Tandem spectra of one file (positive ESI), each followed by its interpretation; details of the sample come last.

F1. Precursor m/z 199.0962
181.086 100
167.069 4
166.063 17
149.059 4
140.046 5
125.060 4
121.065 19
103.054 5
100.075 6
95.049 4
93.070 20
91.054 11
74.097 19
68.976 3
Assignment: Likely formula C10H14O4 ([M+H]+, ion C10H15O4+). Likely class: Phenols. RT = 147 s.
Peak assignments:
181.086 = C10H13O3+ (loss of H2O)
166.063 = C9H10O3+•
149.059 = C9H9O2+ (loss of CH6O2)
121.065 = C8H9O+ (loss of C2H6O3)
103.054 = C8H7+ (loss of C2H8O4)
95.049 = C6H7O+ (loss of C4H8O3)
93.070 = C7H9+ (loss of C3H6O4)
91.054 = C7H7+ (loss of C3H8O4)

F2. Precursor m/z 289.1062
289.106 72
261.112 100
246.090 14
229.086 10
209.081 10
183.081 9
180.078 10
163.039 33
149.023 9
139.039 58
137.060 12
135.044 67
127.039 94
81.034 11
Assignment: Tentative composition C16H17O5+. This ion alone may not settle the call. RT = 147 s.
Peak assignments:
289.106 = C16H17O5+ (precursor)
261.112 = C15H17O4+ (loss of CO)
246.090 = C14H14O4+•
229.086 = C14H13O3+ (loss of C2H4O2)
209.081 = C11H13O4+ (loss of C5H4O)
183.081 = C13H11O+ (loss of C3H6O4)
163.039 = C9H7O3+ (loss of C7H10O2)
149.023 = C8H5O3+ (loss of C8H12O2)
139.039 = C7H7O3+ (loss of C9H10O2)
137.060 = C8H9O2+ (loss of C8H8O3)
135.044 = C8H7O2+ (loss of C8H10O3)
127.039 = C6H7O3+ (loss of C10H10O2)
81.034 = C5H5O+

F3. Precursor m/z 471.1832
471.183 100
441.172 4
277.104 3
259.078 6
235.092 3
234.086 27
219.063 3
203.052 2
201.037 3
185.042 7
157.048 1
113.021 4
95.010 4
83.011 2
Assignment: Likely formula C20H32O11 ([M+Na]+, ion C20H32NaO11+). Likely class: Benzene and substituted derivatives. RT = 149 s.
Peak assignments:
471.183 = C20H32NaO11+ (precursor)
441.172 = C19H30NaO10+ (loss of CH2O)
277.104 = C13H18NaO5+ (loss of C7H14O6)
259.078 = C9H16NaO7+
234.086 = C11H15NaO4+•
219.063 = C10H12NaO4+
203.052 = C6H12NaO6+
201.037 = C6H10NaO6+
185.042 = C6H10NaO5+
157.048 = C5H10NaO4+
113.021 = C3H6NaO3+
95.010 = C3H4NaO2+
83.011 = C2H4NaO2+
Structure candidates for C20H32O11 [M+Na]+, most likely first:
COc1cc(CCCO)cc(OC)c1OC(CO)COC1OC(CO)C(O)C(O)C1O (in silico): 19%
COc1cc(OC(CO)COC2OC(CO)C(O)C(O)C2O)c(OC)cc1CCCO: 13%
something else: 68%

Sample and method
Organism or sample type: Homo sapiens
Acquired on: Q Exactive
Preparation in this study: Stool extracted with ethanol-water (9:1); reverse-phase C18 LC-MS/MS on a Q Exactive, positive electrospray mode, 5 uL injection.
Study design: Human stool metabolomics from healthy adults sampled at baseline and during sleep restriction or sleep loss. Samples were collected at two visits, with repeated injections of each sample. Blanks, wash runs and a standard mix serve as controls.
Sample metadata: method: C18 reverse phase, positive mode, Q Exactive; treatment: sleep restriction/sleep loss; material: stool; time: visit 1; extract: ethanol-water (9:1)
Study: ONR Primary - Stool
